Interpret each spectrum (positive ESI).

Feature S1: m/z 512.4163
89.060	999	C4H9O2+
133.086	452	C6H13O3+
71.086	218	C5H11+
85.101	202	C6H13+
177.112	119	C8H17O4+
495.389	97	C26H55O8+
257.248	67	C16H33O2+
327.201	65	C14H31O8+
301.273	64
97.101	60	C7H13+
73.065	56	C4H9O+
87.044	43	C4H7O2+
117.091	40	C6H13O2+
105.070	30
-> Level 3: related to the [M+NH4]+ ion of Polidocanol, CCCCCCCCCCCCOCCOCCOCCOCCOCCOCCOCCOCCOCCO, with -C4H8O2 (-88.0524 Da). Likely C26H54O8, observed as [M+NH4]+. The formula is firmer than the structure. Observed at 470 s.

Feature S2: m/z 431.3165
97.065	999	C6H9O+
395.295	921	C27H39O2+
431.317	555	C27H43O4+ (precursor)
177.128	430	C12H17O+
95.086	387	C7H11+
413.309	291
377.282	254
109.101	241	C8H13+
269.191	231	C19H25O+
149.096	227	C10H13O+
367.301	224	C26H39O+
159.117	208	C12H15+
119.086	201	C9H11+
121.101	201
-> CC(CCCC(C)C1CCC2C3C(O)CC4=CC(=O)CCC4(C)C3CCC12C)C(=O)O or a close isomer (C27H42O4, [M+H]+). Likely class: Steroids and steroid derivatives. Observed at 458 s.
Ranked candidates for C27H42O4 [M+H]+: CC(CCCC(C)C1CCC2C3C(O)CC4=CC(=O)CCC4(C)C3CCC12C)C(=O)O (0.47) | other (0.53)

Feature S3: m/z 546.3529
104.107	999	C5H14NO+
487.279	463	C23H45NaO7P+
86.097	168	C5H12N+
146.982	158	C2H5NaO4P+
546.350	144	C26H54NNaO7P+ (precursor)
341.305	73	C21H41O3+
81.070	30	C6H9+
95.086	28	C7H11+
71.086	20
93.070	20
-> [M+Na]+ of LPC 18:0, C26H54NO7P; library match, given at the level the spectrum supports. Branching and the place of the chain on the backbone are not determined. Compound class: lysophosphatidylcholine. Observed at 506 s.

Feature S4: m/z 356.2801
107.086	999	C8H11+
125.096	853	C8H13O+
217.144	826	C11H21O4+
97.101	697	C7H13+
275.201	556	C18H27O2+
135.080	273	C9H11O+
153.091	264	C9H13O2+
79.055	261	C6H7+
83.086	225	C6H11+
93.070	206	C7H9+
257.190	167	C18H25O+
303.233	136	C20H31O2+
105.070	133	C8H9+
145.101	133	C11H13+
-> Composition C20H38NO4+; not identified further. Observed at 443 s.

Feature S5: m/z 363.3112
89.060	999
133.086	261
71.086	215	C5H11+
85.101	157	C6H13+
195.123	149	C8H19O5+
177.113	39
107.070	38
363.308	31	C20H43O5+ (precursor)
87.044	27
151.097	26
93.070	24
83.879	22
97.102	21
125.984	20
-> Composition C20H43O5+; not identified further. Likely class: Organooxygen compounds. Observed at 456 s.

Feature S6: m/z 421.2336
421.233	999	C18H39NaO7P+ (precursor)
321.143	233	C12H27NaO6P+
146.982	218	C2H5NaO4P+
221.054	69	C6H15NaO5P+
203.044	53	C6H13NaO4P+
377.850	36
251.177	34
275.301	31
250.765	29
275.153	29
114.848	29
141.089	29	C6H14NaO2+
275.189	29
-> C18H39NaO7P+; most likely C18H39O7P as [M+Na]+. No structure assigned. Likely class: Organic phosphoric acids and derivatives. Observed at 469 s.

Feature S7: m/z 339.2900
339.290	999	C21H39O3+ (precursor)
81.070	403	C6H9+
95.085	388	C7H11+
83.086	324	C6H11+
97.101	270	C7H13+
121.101	235
109.101	187	C8H13+
135.117	179	C10H15+
93.070	165	C7H9+
107.085	134	C8H11+
79.055	101	C6H7+
265.252	100	C18H33O+
163.148	71	C12H19+
247.241	65
-> Composition C21H39O3+; not identified further. Likely class: Glycerolipids. Observed at 445 s.

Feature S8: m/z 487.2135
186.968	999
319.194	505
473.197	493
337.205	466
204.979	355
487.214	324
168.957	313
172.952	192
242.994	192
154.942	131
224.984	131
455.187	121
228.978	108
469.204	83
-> No annotation. Observed at 465 s.

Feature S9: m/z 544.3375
104.107	999	C5H14NO+
485.264	454	C23H43NaO7P+
86.097	189	C5H12N+
146.982	162	C2H5NaO4P+
544.337	151	C26H52NNaO7P+ (precursor)
339.289	58	C21H39O3+
95.086	20	C7H11+
-> LPC 18:1, C26H52NO7P, [M+Na]+ (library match). Class: lysophosphatidylcholine. Observed at 440 s.

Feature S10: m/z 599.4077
507.348	999	C33H47O4+
599.410	893	C40H55O4+ (precursor)
119.086	446	C9H11+
221.154	436	C14H21O2+
93.070	419	C7H9+
165.091	352	C10H13O2+
157.102	348	C12H13+
145.101	346	C11H13+
105.070	332	C8H9+
121.101	329
81.070	329	C6H9+
107.085	318	C8H11+
95.086	308	C7H11+
133.101	272	C10H13+
-> Composition C40H55O4+; not identified further. Likely class: Prenol lipids. Observed at 477 s.

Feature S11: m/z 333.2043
119.086	999	C9H11+
120.089	143
91.054	98	C7H7+
212.237	89
117.070	34
333.204	29	C18H30NaO4+ (precursor)
213.241	21
-> C18H30NaO4+; most likely C18H30O4 as [M+Na]+. No structure assigned. Observed at 452 s.

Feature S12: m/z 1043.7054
184.073	999	C5H15NO4P+
104.107	969	C5H14NO+
522.355	518
86.096	324	C5H12N+
125.000	140	C2H6O4P+
504.345	83	C26H51NO6P+
861.585	27
71.073	27
419.436	25
976.904	23
467.049	23
118.052	21
-> Composition C52H105N2O14P2+; not identified further. Likely class: Glycerophospholipids. Observed at 441 s.

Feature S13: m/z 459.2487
148.997	999	C2H7NaO4P+
459.247	422	C21H41NaO7P+ (precursor)
311.258	290	C19H35O3+
83.086	162	C6H11+
97.101	133	C7H13+
333.241	79	C19H34NaO3+
81.070	52	C6H9+
71.086	37
95.086	37
93.070	29
135.116	27
121.101	24
85.101	21
214.189	21
-> C21H41NaO7P+; most likely C21H41O7P as [M+Na]+. No structure assigned. Likely class: Glycerophospholipids. Observed at 499 s.
Ranked candidates for C21H41O7P [M+Na]+: CCCCCCC=CCCCCCCCC(=O)OCC(O)COP(=O)(O)OCC (in silico) (0.19) | other (0.81)

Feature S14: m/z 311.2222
81.070	999	C6H9+
95.086	766	C7H11+
83.086	615	C6H11+
93.070	610	C7H9+
121.101	582
125.096	545	C8H13O+
97.101	487	C7H13+
109.101	456	C8H13+
275.201	418	C18H27O2+
79.054	409	C6H7+
107.086	361	C8H11+
135.117	340	C10H15+
293.212	331	C18H29O3+
119.086	268	C9H11+
-> Composition C18H31O4+; not identified further. Observed at 452 s.

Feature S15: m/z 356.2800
107.086	999	C8H11+
125.096	869	C8H13O+
97.101	765	C7H13+
275.200	739	C18H27O2+
217.143	613	C11H21O4+
81.070	470	C6H9+
93.070	453	C7H9+
135.081	358	C9H11O+
83.086	343	C6H11+
105.070	340	C8H9+
79.054	339	C6H7+
119.086	333	C9H11+
257.190	288	C18H25O+
133.101	259	C10H13+
-> C20H38NO4+; most likely C20H34O4 as [M+NH4]+. No structure assigned. Observed at 473 s.

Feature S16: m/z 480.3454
104.107	999	C5H14NO+
480.345	891	C24H51NO6P+ (precursor)
86.097	656	C5H12N+
125.000	464	C2H6O4P+
184.073	373	C5H15NO4P+
181.026	184	C5H10O5P+
240.100	115	C8H19NO5P+
71.073	60
98.984	36
-> Composition C24H51NO6P+; not identified further. Likely class: Glycerophospholipids. Observed at 446 s.

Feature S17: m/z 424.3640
89.060	999
133.086	458
407.337	256	C22H47O6+
71.086	220	C5H11+
85.101	152	C6H13+
239.149	114	C10H23O6+
177.113	84
257.247	61
180.147	58
73.065	47	C4H9O+
179.144	44	C12H19O+
332.267	42
195.124	33
97.101	25
-> Laureth-5, CCCCCCCCCCCCOCCOCCOCCOCCOCCO or a close isomer (C22H46O6, [M+NH4]+). Likely class: Organooxygen compounds. Observed at 462 s.
Ranked candidates for C22H46O6 [M+NH4]+: Laureth-5, CCCCCCCCCCCCOCCOCCOCCOCCOCCO (0.40) | other (0.60)

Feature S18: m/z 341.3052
341.305	999	C21H41O3+ (precursor)
71.086	333	C5H11+
85.101	228	C6H13+
95.086	217	C7H11+
81.070	156	C6H9+
109.101	117	C8H13+
97.101	106	C7H13+
83.086	92	C6H11+
123.117	53	C9H15+
111.117	46	C8H15+
285.278	46
89.060	37
103.075	24	C5H11O2+
137.132	22	C10H17+
-> Composition C21H41O3+; not identified further. Likely class: Glycerolipids. Observed at 507 s.

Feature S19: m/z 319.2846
89.060	999
151.096	278	C6H15O4+
71.086	251	C5H11+
133.086	173
85.101	165	C6H13+
107.070	38	C4H11O3+
95.049	30
-> [M+H]+, C18H38O4, CCCCCCCCCCCCOCCOCCOCCO, Triethylene Glycol Monododecyl Ether [level 2] The spectrum does not place double bonds or branches. Observed at 446 s.

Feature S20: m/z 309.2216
121.101	999
93.070	686	C7H9+
105.070	587	C8H9+
309.220	580	C22H29O+ (precursor)
95.049	555	C6H7O+
145.101	483	C11H13+
119.086	471	C9H11+
133.101	392	C10H13+
81.070	384	C6H9+
157.101	348	C12H13+
107.086	346	C8H11+
79.055	328	C6H7+
159.117	319	C12H15+
95.086	319	C7H11+
-> Composition C22H29O+; not identified further. Observed at 468 s.

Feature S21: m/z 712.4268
255.122	999	C13H19O5+
335.258	773	C21H35O3+
135.080	700	C9H11O+
117.070	565	C9H9+
91.054	505	C7H7+
107.086	450	C8H11+
81.070	420	C6H9+
93.070	392	C7H9+
79.054	390	C6H7+
515.334	372
95.086	306	C7H11+
261.221	219	C18H29O+
121.101	179
105.070	148	C8H9+
-> C37H62NO12+; most likely C37H58O12 as [M+NH4]+. No structure assigned. Observed at 509 s.

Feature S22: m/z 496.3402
184.073	999	C5H15NO4P+
104.107	883	C5H14NO+
86.097	377	C5H12N+
125.000	177	C2H6O4P+
496.340	172	C24H51NO7P+ (precursor)
478.329	81	C24H49NO6P+
313.274	36
98.984	23
71.073	20
-> LPC 16:0, C24H50NO7P, [M+H]+; lysophosphatidylcholine by its class-specific fragments. Observed at 464 s.

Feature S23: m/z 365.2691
365.269	999	C22H37O4+ (precursor)
347.258	363	C22H35O3+
135.117	101	C10H15+
135.080	65	C9H11O+
107.086	63	C8H11+
263.200	58	C17H27O2+
81.070	56	C6H9+
95.086	54	C7H11+
177.127	44	C12H17O+
85.065	43	C5H9O+
165.091	41	C10H13O2+
109.065	40	C7H9O+
217.145	40
97.065	37	C6H9O+
-> Composition C22H37O4+; not identified further. Observed at 465 s.

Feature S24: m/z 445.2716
183.042	999	C5H12O5P+
155.010	953	C3H8O5P+
98.984	760	H4O4P+
81.070	73	C6H9+
95.086	66	C7H11+
263.237	48	C18H31O+
109.101	33
245.227	30
93.070	26
79.054	25
121.102	20
-> Composition C23H42O6P+; not identified further. Another ion of the same compound would help confirm this. Observed at 506 s.

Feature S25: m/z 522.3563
184.073	999	C5H15NO4P+
104.107	857	C5H14NO+
86.097	353	C5H12N+
522.355	185	C26H53NO7P+ (precursor)
125.000	158	C2H6O4P+
504.346	73	C26H51NO6P+
71.073	22
-> lysophosphatidylcholine; LPC 18:1; C26H52NO7P; [M+H]+. Observed at 458 s.

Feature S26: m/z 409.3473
203.180	999	C15H23+
409.347	601	C29H45O+ (precursor)
205.159	531	C14H21O+
95.086	468	C7H11+
107.086	438	C8H11+
121.101	412
177.164	403	C13H21+
149.133	396	C11H17+
163.149	275	C12H19+
119.086	267	C9H11+
175.148	267	C13H19+
109.101	260	C8H13+
81.070	238	C6H9+
133.102	229	C10H13+
-> Composition C29H45O+; not identified further. Likely class: Prenol lipids. Observed at 481 s.
Ranked candidates for C29H44O [M+H]+: 24-Norursa-3,12-dien-11-one, CC1=CCCC2(C)C1CCC1(C)C2C(=O)C=C2C3C(C)C(C)CCC3(C)CCC21C (0.08) | CC1(C)CCC2=C(C1)C1=CCC3C4(C)CCC(=O)C(C)(C)C4CCC3(C)C1(C)CC2 (in silico) (0.03) | other (0.89)

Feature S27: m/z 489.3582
489.358	999	C30H49O5+ (precursor)
81.070	367	C6H9+
119.086	284	C9H11+
95.086	268	C7H11+
105.070	268	C8H9+
133.101	261	C10H13+
397.311	261	C27H41O2+
93.070	253	C7H9+
471.347	236	C30H47O4+
107.086	216	C8H11+
159.117	203	C12H15+
79.055	195	C6H7+
147.117	192	C11H15+
145.101	188	C11H13+
-> Composition C30H49O5+; not identified further. Observed at 479 s.

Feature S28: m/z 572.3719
184.073	999	C5H15NO4P+
104.107	931	C5H14NO+
86.097	366	C5H12N+
125.000	188	C2H6O4P+
572.373	174	C30H55NO7P+ (precursor)
554.358	78
71.073	20
-> [M+H]+ of LPC 22:4, C30H54NO7P (rule-based lipid annotation). Double-bond position and branching are not determined. Observed at 457 s.

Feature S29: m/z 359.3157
341.305	999	C21H41O3+
95.086	984	C7H11+
71.086	880	C5H11+
85.101	627	C6H13+
81.070	579	C6H9+
109.101	482	C8H13+
97.101	440	C7H13+
83.086	381	C6H11+
123.117	203	C9H15+
111.117	157	C8H15+
267.268	146	C18H35O+
285.279	109	C18H37O2+
137.133	107	C10H17+
75.044	58	C3H7O2+
-> C21H42O4, [M+H]+: MG 18:0 or an isomer (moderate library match). Branching and the place of the chain on the backbone are not determined. Class: monoacylglycerol. Observed at 507 s.

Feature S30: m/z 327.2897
327.290	999	C20H39O3+ (precursor)
95.086	337	C7H11+
71.086	294	C5H11+
310.310	197
81.070	196	C6H9+
85.101	180	C6H13+
109.101	155	C8H13+
83.086	132	C6H11+
97.101	118	C7H13+
123.117	71	C9H15+
271.264	41	C17H35O2+
89.060	40
98.984	39
293.859	38
-> Composition C20H39O3+; not identified further. Observed at 447 s.

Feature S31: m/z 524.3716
184.073	999	C5H15NO4P+
86.097	224	C5H12N+
125.000	137	C2H6O4P+
104.107	24
-> Lipid: LPC 18:0 (C26H54NO7P, [M+H]+). Observed at 489 s.

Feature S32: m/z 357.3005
121.101	999
81.070	937	C6H9+
107.086	859	C8H11+
135.117	837	C10H15+
95.086	831	C7H11+
265.252	797	C18H33O+
97.101	732	C7H13+
93.070	719	C7H9+
247.242	703	C18H31+
83.086	644	C6H11+
339.290	544	C21H39O3+
109.101	539	C8H13+
79.054	449	C6H7+
149.133	420	C11H17+
-> C21H40O4, seen as [M+H]+: MG 18:1. Class: monoacylglycerol. Observed at 442 s.

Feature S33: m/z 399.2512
199.073	999	C6H16O5P+
101.096	442	C6H13O+
299.161	401	C12H28O6P+
98.984	253	H4O4P+
83.086	214	C6H11+
143.010	204	C2H8O5P+
310.310	77
125.000	66	C2H6O4P+
399.251	54	C18H40O7P+ (precursor)
90.091	23
207.257	21
-> [M+H]+ of C18H39O7P. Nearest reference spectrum Tri(butoxyethyl)phosphate, CCCCOCCOP(=O)(OCCOCCCC)OCCOCCCC; the fit is partial, so an isomer is as likely. Class: Organic phosphoric acids and derivatives. Observed at 468 s.

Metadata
The study covers: Homo sapiens, Solanum lycopersicum
Mass spectrometer: Q Exactive
Group: mixture percent fecal 1_fecal 2_tomato_serum: 0_0_75_25
Material: mixture of extracts
Method: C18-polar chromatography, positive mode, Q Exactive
Extract: 70/30 methanol/water, SPE
Title: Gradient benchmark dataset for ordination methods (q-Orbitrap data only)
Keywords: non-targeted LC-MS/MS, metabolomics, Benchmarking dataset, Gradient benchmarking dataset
